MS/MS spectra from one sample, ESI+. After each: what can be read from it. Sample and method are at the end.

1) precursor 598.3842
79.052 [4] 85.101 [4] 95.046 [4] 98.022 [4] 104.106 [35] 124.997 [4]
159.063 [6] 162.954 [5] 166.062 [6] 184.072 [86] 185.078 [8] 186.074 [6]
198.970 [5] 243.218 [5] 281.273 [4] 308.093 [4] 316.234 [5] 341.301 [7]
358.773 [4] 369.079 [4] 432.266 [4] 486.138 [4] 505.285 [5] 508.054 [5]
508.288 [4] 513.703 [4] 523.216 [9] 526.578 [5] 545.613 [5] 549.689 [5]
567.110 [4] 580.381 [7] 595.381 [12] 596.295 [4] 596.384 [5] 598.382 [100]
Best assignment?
LPC 24:5, C32H56NO7P, [M+H]+; lysophosphatidylcholine by its class-specific fragments. Retention time: 9.1 min.
Assigned peaks: 598.382 = precursor | 341.301 = C21H41O3+ | 184.072 = C5H15NO4P+ | 166.062 = C5H13NO3P+ | 159.063 = C7H11O4+ | 104.106 = C5H14NO+ | 98.022 = C4H4NO2+ | 85.101 = C6H13+

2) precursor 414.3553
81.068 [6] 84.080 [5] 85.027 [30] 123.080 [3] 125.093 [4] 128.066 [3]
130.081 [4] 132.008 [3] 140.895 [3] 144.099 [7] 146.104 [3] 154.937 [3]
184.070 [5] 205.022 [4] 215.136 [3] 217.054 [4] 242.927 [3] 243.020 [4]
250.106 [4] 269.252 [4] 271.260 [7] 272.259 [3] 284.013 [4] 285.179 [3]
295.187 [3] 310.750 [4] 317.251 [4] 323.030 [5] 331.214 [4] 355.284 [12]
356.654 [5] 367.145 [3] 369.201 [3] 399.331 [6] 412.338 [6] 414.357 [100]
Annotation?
Fragments are those of a acylcarnitine. Mass fits CAR 17:0, C24H47NO4, as [M+H]+. Retention time: 8.9 min.
Assigned peaks: 414.357 = precursor | 355.284 = C21H39O4+ loss of C3H9N | 271.260 = C17H35O2+ | 123.080 = C8H11O+ | 85.027 = C4H5O2+ | 84.080 = C5H10N+ | 81.068 = C6H9+

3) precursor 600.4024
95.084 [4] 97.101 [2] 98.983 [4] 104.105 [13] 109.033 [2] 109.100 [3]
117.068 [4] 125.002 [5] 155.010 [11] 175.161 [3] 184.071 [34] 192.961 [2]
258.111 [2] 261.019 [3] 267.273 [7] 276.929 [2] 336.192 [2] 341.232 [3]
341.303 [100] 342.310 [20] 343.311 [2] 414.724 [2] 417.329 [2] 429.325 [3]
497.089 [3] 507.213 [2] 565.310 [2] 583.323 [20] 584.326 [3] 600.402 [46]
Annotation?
Lipid: LPC 24:4 (C32H58NO7P, [M+H]+). Retention time: 9.4 min.
Assigned peaks: 600.402 = precursor | 341.303 = C21H41O3+ | 184.071 = C5H15NO4P+ | 155.010 = C3H8O5P+ | 104.105 = C5H14NO+ | 98.983 = H4O4P+

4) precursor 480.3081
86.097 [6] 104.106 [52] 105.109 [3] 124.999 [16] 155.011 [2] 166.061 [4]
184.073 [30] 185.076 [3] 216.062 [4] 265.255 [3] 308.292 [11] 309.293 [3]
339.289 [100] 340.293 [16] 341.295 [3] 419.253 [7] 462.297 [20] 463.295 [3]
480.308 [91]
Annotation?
Ion formula C23H47NO7P+; adduct and structure open. Class: Glycerophospholipids. (p = 1.00). Retention time: 8.6 min.
Assigned peaks: 480.308 = precursor | 462.297 = C23H45NO6P+ loss of H2O | 419.253 = C21H40O6P+ loss of C2H7NO | 339.289 = C21H39O3+ | 308.292 = C20H38NO+ | 184.073 = C5H15NO4P+ | 124.999 = C2H6O4P+ | 104.106 = C5H14NO+ | 86.097 = C5H12N+

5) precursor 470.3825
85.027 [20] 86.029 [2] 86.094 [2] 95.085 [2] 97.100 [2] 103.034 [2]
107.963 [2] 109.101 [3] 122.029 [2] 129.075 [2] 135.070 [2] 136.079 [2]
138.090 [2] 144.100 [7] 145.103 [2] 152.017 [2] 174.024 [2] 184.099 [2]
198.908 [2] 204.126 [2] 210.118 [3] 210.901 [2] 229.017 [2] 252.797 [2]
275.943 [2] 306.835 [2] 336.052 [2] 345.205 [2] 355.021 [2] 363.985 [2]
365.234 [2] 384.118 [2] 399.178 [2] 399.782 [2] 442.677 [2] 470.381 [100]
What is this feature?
CAR 20:1;O, C27H51NO5, [M+H]+; acylcarnitine by its class-specific fragments. Only the carbons, unsaturation and extra oxygens of the chain are known. Retention time: 8.9 min.
Assigned peaks: 470.381 = precursor | 144.100 = C7H14NO2+ | 138.090 = C8H12NO+ | 109.101 = C8H13+ | 97.100 = C7H13+ | 95.085 = C7H11+ | 85.027 = C4H5O2+

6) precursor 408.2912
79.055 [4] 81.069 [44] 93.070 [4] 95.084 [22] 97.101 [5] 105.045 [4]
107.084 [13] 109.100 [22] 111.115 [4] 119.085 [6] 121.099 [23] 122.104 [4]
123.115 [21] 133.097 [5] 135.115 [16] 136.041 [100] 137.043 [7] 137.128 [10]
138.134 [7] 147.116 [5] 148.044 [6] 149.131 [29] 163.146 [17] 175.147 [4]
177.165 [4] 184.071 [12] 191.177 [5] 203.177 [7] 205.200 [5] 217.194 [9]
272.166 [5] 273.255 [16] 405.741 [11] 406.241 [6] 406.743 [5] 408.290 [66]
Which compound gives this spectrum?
C24H42NO2S+; most likely C24H41NO2S as [M+H]+. No structure assigned. Class: Prenol lipids. (p = 0.94). Retention time: 8.9 min.
Ranked candidates for C24H41NO2S [M+H]+: COC(=O)C(N)CSCC=C(C)CCC=C(C)CCC=C(C)CCC=C(C)C, p=33% | COC(=O)C(CS)NCC=C(C)CCC=C(C)CCC=C(C)CCC=C(C)C, p=5% | COC(=O)C(N)CSC(C=C(C)CCC=C(C)C)CC=C(C)CCC=C(C)C, p=3% | not listed, p=59%
Assigned peaks: 408.290 = precursor | 273.255 = C20H33+ | 272.166 = C14H26NO2S+ | 217.194 = C16H25+ | 203.177 = C15H23+ | 191.177 = C14H23+ | 163.146 = C12H19+ | 149.131 = C11H17+ | 147.116 = C11H15+ | 136.041 = C4H10NO2S+ | 135.115 = C10H15+ | 123.115 = C9H15+ | 119.085 = C9H11+ | 109.100 = C8H13+ | 107.084 = C8H11+ | 97.101 = C7H13+ | 95.084 = C7H11+ | 93.070 = C7H9+ | 81.069 = C6H9+ | 79.055 = C6H7+

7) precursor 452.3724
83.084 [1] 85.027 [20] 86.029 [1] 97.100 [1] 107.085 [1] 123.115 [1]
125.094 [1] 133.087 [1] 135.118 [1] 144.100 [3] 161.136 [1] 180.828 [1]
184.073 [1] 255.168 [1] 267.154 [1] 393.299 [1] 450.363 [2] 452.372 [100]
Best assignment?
acylcarnitine; CAR 20:2; C27H49NO4; [M+H]+. Double-bond position and branching are not determined. Retention time: 9.2 min.
Assigned peaks: 452.372 = precursor | 144.100 = C7H14NO2+ | 85.027 = C4H5O2+ | 83.084 = C6H11+

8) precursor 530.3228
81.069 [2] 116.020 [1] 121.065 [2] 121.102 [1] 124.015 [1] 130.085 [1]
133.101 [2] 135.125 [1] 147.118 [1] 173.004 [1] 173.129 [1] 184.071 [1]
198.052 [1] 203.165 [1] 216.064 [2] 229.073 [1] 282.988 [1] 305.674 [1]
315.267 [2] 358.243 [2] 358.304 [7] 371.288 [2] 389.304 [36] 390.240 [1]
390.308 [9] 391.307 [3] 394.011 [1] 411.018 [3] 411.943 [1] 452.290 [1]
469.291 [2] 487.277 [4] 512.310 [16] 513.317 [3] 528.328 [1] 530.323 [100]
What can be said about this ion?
Lipid LPE 22:4 (C27H48NO7P, [M+H]+); chains and positions are not fixed. (p = 0.92). Retention time: 8.8 min.
Assigned peaks: 530.323 = precursor | 512.310 = C27H47NO6P+ loss of H2O | 487.277 = C25H44O7P+ loss of C2H5N | 389.304 = C25H41O3+ | 315.267 = C22H35O+ | 216.064 = C12H10NO3+ | 133.101 = C10H13+ | 81.069 = C6H9+

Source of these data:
Source: Mus musculus
Instrument: maXis
Study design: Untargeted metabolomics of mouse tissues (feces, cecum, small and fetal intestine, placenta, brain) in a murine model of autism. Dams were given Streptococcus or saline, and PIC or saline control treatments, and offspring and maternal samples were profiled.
Data set: CalTech murine model autism study
Tags: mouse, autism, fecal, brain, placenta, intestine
